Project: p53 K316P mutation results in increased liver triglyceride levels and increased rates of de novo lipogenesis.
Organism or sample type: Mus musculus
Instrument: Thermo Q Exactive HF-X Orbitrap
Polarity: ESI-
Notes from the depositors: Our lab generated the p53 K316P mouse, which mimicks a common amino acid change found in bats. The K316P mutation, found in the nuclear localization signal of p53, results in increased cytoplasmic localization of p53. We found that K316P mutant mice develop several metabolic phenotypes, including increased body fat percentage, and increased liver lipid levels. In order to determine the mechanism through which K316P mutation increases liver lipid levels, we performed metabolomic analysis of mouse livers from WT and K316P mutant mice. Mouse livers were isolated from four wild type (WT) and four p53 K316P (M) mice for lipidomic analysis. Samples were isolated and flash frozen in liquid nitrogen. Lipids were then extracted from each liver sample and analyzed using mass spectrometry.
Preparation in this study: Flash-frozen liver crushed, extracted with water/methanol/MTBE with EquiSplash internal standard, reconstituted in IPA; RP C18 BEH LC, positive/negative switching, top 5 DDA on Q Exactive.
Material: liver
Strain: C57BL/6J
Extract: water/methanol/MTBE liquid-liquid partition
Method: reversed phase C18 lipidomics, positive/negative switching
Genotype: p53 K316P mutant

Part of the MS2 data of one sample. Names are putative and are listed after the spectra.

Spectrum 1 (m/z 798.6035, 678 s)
strong (>30%): 279.2332 [C18H31O2-] 311.2957 [C20H39O2-]
medium (5-30%): 78.9579 307.2632
weak (<5%): 168.0420
Spectrum 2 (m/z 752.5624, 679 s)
strong (>30%): 305.2493 [C20H33O2-]
medium (5-30%): 61.0029 78.9578 140.0112 302.2391 303.2322 305.2126 [C19H29O3-] 333.2798 [C22H37O2-] 384.0046 444.9973 445.7746 464.3126 607.3041
Spectrum 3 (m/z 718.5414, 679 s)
strong (>30%): 255.2331 [C16H31O2-] 283.2645 [C18H35O2-]
medium (5-30%): 302.1848 711.1542
weak (<5%): 61.0093 78.9579 140.0112 208.9062

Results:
1 (798.6035): Ion formula C45H85NO8P-; adduct and structure open. This ion alone may not settle the call.
2 (752.5624): Ion C43H79NO7P-, likely [M-H]- of C43H80NO7P; structure open. Likely class: Glycerophospholipids.
3 (718.5414): phosphatidylethanolamine; PE 16:0_18:0; C39H78NO8P; [M-H]-.
